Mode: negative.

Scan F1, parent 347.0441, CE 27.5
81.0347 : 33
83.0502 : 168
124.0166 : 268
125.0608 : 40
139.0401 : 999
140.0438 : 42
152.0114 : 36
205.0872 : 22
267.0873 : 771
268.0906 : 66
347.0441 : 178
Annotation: Best formula C13H16O9S as [M-H]-; not identified further.
Assigned peaks: 83.0502 C5H7O-; 124.0166 C6H4O3-•; 125.0608 C7H9O2-; 139.0401 C7H7O3-; 267.0873 C13H15O6- loss of SO3; 347.0441 C13H15O9S- (precursor)

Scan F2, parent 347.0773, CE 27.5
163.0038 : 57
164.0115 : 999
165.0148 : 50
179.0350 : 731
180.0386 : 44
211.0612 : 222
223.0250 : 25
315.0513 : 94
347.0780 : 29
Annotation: Ion C17H15O8-, likely [M-H]- of C17H16O8; structure open. Estimated probability 0.99.
Assigned peaks: 179.0350 C9H7O4-; 211.0612 C10H11O5-; 315.0513 C16H11O7- loss of CH4O; 347.0780 C17H15O8- (precursor)

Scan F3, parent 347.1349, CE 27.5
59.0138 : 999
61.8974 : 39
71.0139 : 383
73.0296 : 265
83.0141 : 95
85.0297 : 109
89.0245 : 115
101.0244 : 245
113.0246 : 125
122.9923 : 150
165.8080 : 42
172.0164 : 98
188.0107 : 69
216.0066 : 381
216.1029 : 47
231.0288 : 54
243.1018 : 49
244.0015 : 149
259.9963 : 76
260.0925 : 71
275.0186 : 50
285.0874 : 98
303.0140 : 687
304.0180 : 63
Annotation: Ion formula C15H23O9-; adduct and structure open. Estimated probability 0.92.
Assigned peaks: 59.0138 C2H3O2-; 71.0139 C3H3O2-; 73.0296 C3H5O2-; 83.0141 C4H3O2-; 85.0297 C4H5O2-; 89.0245 C3H5O3-; 101.0244 C4H5O3-; 113.0246 C5H5O3-

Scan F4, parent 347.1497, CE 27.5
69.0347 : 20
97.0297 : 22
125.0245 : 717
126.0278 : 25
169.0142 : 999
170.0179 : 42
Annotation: Ion C19H23O6-, likely [M-H]- of C19H24O6; structure open. Estimated probability 0.97.
Assigned peaks: 125.0245 C6H5O3-; 169.0142 C7H5O5-

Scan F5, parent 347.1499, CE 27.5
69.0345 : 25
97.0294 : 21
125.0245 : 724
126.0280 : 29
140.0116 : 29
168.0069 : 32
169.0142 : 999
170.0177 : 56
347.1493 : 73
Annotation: Ion C19H23O6-, likely [M-H]- of C19H24O6; structure open. Estimated probability 0.98.
Assigned peaks: 125.0245 C6H5O3-; 169.0142 C7H5O5-; 347.1493 C19H23O6- (precursor)

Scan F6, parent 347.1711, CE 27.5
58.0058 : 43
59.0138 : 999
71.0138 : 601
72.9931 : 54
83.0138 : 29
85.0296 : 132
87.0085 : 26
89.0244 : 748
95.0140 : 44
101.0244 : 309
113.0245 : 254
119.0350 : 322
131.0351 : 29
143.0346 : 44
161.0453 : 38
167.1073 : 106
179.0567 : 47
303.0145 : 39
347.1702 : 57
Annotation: Ion formula C16H27O8-; adduct and structure open. Estimated probability 1.00.
Assigned peaks: 59.0138 C2H3O2-; 71.0138 C3H3O2-; 72.9931 C2HO3-; 85.0296 C4H5O2-; 89.0244 C3H5O3-; 95.0140 C5H3O2-; 101.0244 C4H5O3-; 113.0245 C5H5O3-; 119.0350 C4H7O4-; 143.0346 C6H7O4-; 167.1073 C10H15O2-; 179.0567 C6H11O6-; 347.1702 C16H27O8- (precursor)

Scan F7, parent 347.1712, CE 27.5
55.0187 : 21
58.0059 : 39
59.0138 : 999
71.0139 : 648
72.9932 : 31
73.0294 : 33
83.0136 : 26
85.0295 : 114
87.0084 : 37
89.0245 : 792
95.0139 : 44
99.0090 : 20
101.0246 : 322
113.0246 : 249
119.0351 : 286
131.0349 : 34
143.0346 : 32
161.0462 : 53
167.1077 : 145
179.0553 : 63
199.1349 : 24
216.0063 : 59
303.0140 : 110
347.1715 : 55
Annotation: Ion formula C16H27O8-; adduct and structure open. Estimated probability 1.00.
Assigned peaks: 59.0138 C2H3O2-; 71.0139 C3H3O2-; 85.0295 C4H5O2-; 89.0245 C3H5O3-; 95.0139 C5H3O2-; 101.0246 C4H5O3-; 113.0246 C5H5O3-; 119.0351 C4H7O4-; 161.0462 C6H9O5-; 167.1077 C10H15O2-; 347.1715 C16H27O8- (precursor)

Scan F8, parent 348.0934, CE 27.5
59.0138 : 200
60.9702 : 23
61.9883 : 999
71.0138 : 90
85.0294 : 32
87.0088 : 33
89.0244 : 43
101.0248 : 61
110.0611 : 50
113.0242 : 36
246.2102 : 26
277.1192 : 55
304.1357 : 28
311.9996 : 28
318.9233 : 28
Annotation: Tentative composition C13H18NO10-. Estimated probability 0.64.
Assigned peaks: 59.0138 C2H3O2-; 71.0138 C3H3O2-; 89.0244 C3H5O3-; 101.0248 C4H5O3-; 110.0611 C6H8NO-

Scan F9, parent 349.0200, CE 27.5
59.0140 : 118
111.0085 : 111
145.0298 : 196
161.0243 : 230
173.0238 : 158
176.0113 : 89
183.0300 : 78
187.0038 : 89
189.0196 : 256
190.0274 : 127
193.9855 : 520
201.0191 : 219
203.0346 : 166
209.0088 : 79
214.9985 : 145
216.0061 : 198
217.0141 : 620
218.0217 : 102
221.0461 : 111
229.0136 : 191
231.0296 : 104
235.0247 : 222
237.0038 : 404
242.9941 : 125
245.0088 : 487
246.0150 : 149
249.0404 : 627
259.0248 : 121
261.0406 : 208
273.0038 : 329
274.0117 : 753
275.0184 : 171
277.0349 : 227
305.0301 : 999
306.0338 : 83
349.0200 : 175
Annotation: Ion C15H9O10-, likely [M-H]- of C15H10O10; structure open. Estimated probability 0.84.
Ranked candidates for C15H10O10 [M-H]-: 16% COC(=O)C1OC(=O)c2cc(O)c(O)c3oc(=O)c(CC(=O)O)c1c23; 84% other
Assigned peaks: 111.0085 C5H3O3-; 145.0298 C9H5O2-; 161.0243 C9H5O3-; 190.0274 C10H6O4-•; 203.0346 C11H7O4-; 209.0088 C9H5O6-; 218.0217 C11H6O5-•; 231.0296 C12H7O5-; 235.0247 C11H7O6-; 249.0404 C12H9O6- loss of C3O4; 259.0248 C13H7O6- loss of C2H2O4; 261.0406 C13H9O6- loss of C2O4; 277.0349 C13H9O7- loss of C2O3; 305.0301 C14H9O8- loss of CO2; 349.0200 C15H9O10- (precursor)

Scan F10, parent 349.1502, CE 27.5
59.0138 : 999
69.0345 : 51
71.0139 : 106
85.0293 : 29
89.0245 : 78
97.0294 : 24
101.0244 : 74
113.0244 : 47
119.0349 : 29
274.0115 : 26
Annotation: Ion formula C15H25O9-; adduct and structure open. Estimated probability 0.99.
Assigned peaks: 59.0138 C2H3O2-; 69.0345 C4H5O-; 71.0139 C3H3O2-; 89.0245 C3H5O3-; 101.0244 C4H5O3-; 113.0244 C5H5O3-

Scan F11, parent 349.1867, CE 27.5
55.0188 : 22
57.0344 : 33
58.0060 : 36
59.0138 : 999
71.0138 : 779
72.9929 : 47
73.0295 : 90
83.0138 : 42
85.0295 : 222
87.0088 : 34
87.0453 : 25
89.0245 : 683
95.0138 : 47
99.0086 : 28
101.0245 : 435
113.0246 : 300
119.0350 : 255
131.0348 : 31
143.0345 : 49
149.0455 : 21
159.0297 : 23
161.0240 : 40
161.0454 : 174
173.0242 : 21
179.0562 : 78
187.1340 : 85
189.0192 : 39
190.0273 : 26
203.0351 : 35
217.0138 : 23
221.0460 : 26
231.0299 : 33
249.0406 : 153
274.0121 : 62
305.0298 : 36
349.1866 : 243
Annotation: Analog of 2-(6-hydroxy-2,6-dimethylocta-2,7-dienoxy)-6-(hydroxymethyl)oxane-3,4,5-triol (C=CC(C)(O)CCC=C(C)COC1OC(CO)C(O)C(O)C1O); mass difference +18.0106, +H2O. That gives C16H29O8-. Most simply water added: a hydrated form, or a less dehydrated ion of the same compound, position undetermined. Treat the relationship as a lead only.
Assigned peaks: 55.0188 C3H3O-; 57.0344 C3H5O-; 59.0138 C2H3O2-; 71.0138 C3H3O2-; 72.9929 C2HO3-; 73.0295 C3H5O2-; 83.0138 C4H3O2-; 85.0295 C4H5O2-; 87.0088 C3H3O3-; 87.0453 C4H7O2-; 89.0245 C3H5O3-; 95.0138 C5H3O2-; 99.0086 C4H3O3-; 101.0245 C4H5O3-; 113.0246 C5H5O3-; 119.0350 C4H7O4-; 131.0348 C5H7O4-; 143.0345 C6H7O4-; 149.0455 C5H9O5-; 159.0297 C6H7O5-; 161.0454 C6H9O5-; 179.0562 C6H11O6-; 187.1340 C10H19O3-; 349.1866 C16H29O8- (precursor)

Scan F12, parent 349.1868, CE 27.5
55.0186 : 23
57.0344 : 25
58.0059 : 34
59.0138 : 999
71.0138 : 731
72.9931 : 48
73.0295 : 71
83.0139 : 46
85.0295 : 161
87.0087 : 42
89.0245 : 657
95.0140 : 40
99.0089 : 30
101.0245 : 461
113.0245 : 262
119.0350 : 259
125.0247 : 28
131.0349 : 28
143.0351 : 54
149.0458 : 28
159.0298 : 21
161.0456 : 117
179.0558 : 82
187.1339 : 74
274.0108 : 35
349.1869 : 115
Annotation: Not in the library, but it fragments like 2-(6-hydroxy-2,6-dimethylocta-2,7-dienoxy)-6-(hydroxymethyl)oxane-3,4,5-triol (C=CC(C)(O)CCC=C(C)COC1OC(CO)C(O)C(O)C1O) offset by +18.0106 = +H2O. That gives C16H29O8-. Reads as water added: a hydrated form, or a less dehydrated ion of the same compound.
Assigned peaks: 55.0186 C3H3O-; 57.0344 C3H5O-; 59.0138 C2H3O2-; 71.0138 C3H3O2-; 72.9931 C2HO3-; 73.0295 C3H5O2-; 83.0139 C4H3O2-; 85.0295 C4H5O2-; 87.0087 C3H3O3-; 89.0245 C3H5O3-; 95.0140 C5H3O2-; 99.0089 C4H3O3-; 101.0245 C4H5O3-; 113.0245 C5H5O3-; 119.0350 C4H7O4-; 125.0247 C6H5O3-; 131.0349 C5H7O4-; 143.0351 C6H7O4-; 149.0458 C5H9O5-; 159.0298 C6H7O5-; 161.0456 C6H9O5-; 179.0558 C6H11O6-; 187.1339 C10H19O3-; 349.1869 C16H29O8- (precursor)

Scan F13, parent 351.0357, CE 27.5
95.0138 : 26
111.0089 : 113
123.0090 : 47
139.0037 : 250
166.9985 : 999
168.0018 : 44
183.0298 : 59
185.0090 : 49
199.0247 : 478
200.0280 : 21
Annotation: Ion C15H11O10-, likely [M-H]- of C15H12O10; structure open. Estimated probability 0.99.
Ranked candidates for C15H12O10 [M-H]-: 8% COC(=O)c1cc(O)c(O)c(OC(=O)c2cc(O)c(O)c(O)c2O)c1 (in silico); 3% COC(=O)c1cc(O)c(OC(=O)c2cc(O)c(O)c(O)c2O)c(O)c1 (in silico); 89% other
Assigned peaks: 111.0089 C5H3O3-; 183.0298 C8H7O5-; 185.0090 C7H5O6-; 199.0247 C8H7O6-

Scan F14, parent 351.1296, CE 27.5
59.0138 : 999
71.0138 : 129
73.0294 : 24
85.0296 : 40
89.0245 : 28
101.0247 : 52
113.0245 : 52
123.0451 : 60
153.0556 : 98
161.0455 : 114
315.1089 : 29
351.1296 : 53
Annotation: Ion C14H23O10-, likely [M-H]- of C14H24O10; structure open. Estimated probability 0.93.
Assigned peaks: 59.0138 C2H3O2-; 71.0138 C3H3O2-; 85.0296 C4H5O2-; 101.0247 C4H5O3-; 113.0245 C5H5O3-; 123.0451 C7H7O2-; 153.0556 C8H9O3-; 161.0455 C6H9O5-; 351.1296 C14H23O10- (precursor)

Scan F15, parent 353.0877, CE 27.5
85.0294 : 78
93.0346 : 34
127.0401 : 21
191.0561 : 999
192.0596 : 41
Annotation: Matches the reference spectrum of Chlorogenic Acid. Formula C16H18O9, ion [M-H]-, structure C1(O)CC(O)(C(=O)O)CC(OC(=O)C=Cc2ccc(O)c(O)c2)C1O. The spectrum does not separate it from 1-Caffeoylquinic acid (O=C(C=Cc1ccc(O)c(O)c1)OC1(C(=O)O)CC(O)C(O)C(O)C1).
Assigned peaks: 85.0294 C4H5O2-; 93.0346 C6H5O-; 127.0401 C6H7O3-; 191.0561 C7H11O6-

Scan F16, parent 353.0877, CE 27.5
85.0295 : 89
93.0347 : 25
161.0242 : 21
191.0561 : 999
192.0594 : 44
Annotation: [M-H]-, C16H18O9, O=C(C=Cc1ccc(O)c(O)c1)OC1CC(O)(C(=O)O)CC(O)C1O, Chlorogenic Acid [level 2] The isomer 1-Caffeoylquinic acid (O=C(C=Cc1ccc(O)c(O)c1)OC1(C(=O)O)CC(O)C(O)C(O)C1) fits about as well.
Assigned peaks: 85.0295 C4H5O2-; 93.0347 C6H5O-; 161.0242 C9H5O3-; 191.0561 C7H11O6-

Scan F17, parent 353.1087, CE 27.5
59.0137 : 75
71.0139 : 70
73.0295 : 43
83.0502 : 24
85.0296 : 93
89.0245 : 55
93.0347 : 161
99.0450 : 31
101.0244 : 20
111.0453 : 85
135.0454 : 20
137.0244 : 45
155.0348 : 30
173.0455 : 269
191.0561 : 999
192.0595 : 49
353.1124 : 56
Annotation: Ion C13H21O11-, likely [M-H]- of C13H22O11; structure open. Estimated probability 0.95.
Ranked candidates for C13H22O11 [M-H]-: 8% O=C(O)C1(O)CC(O)C(OC2OC(CO)C(O)C(O)C2O)C(O)C1 (in silico); 5% O=C(O)C1(OC2OC(CO)C(O)C(O)C2O)CC(O)C(O)C(O)C1 (in silico); 3% O=C(O)C1(O)CC(O)C(O)C(OC2OC(CO)C(O)C(O)C2O)C1 (in silico); 84% other
Assigned peaks: 59.0137 C2H3O2-; 71.0139 C3H3O2-; 73.0295 C3H5O2-; 85.0296 C4H5O2-; 89.0245 C3H5O3-; 93.0347 C6H5O-; 111.0453 C6H7O2-; 137.0244 C7H5O3-; 173.0455 C7H9O5-; 191.0561 C7H11O6-; 353.1124 C13H21O11- (precursor)

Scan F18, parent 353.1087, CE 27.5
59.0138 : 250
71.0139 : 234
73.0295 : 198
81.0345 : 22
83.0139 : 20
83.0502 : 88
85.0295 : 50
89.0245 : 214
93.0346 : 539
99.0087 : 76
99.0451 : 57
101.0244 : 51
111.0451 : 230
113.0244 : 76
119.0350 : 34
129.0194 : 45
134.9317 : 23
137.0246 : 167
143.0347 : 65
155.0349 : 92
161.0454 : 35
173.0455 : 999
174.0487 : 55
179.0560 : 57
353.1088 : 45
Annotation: Ion formula C13H21O11-; adduct and structure open. Estimated probability 1.00.
Assigned peaks: 59.0138 C2H3O2-; 71.0139 C3H3O2-; 73.0295 C3H5O2-; 83.0502 C5H7O-; 85.0295 C4H5O2-; 89.0245 C3H5O3-; 93.0346 C6H5O-; 99.0087 C4H3O3-; 99.0451 C5H7O2-; 101.0244 C4H5O3-; 111.0451 C6H7O2-; 113.0244 C5H5O3-; 129.0194 C5H5O4-; 137.0246 C7H5O3-; 143.0347 C6H7O4-; 155.0349 C7H7O4-; 173.0455 C7H9O5-; 179.0560 C6H11O6-; 353.1088 C13H21O11- (precursor)

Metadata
Organism listed for the study: Toxicodendron succedaneum
Mass spectrometer: Q Exactive
Dataset: Reference metabolome of Toxicodendron succedaneum, several tissues, redundant spectra removed
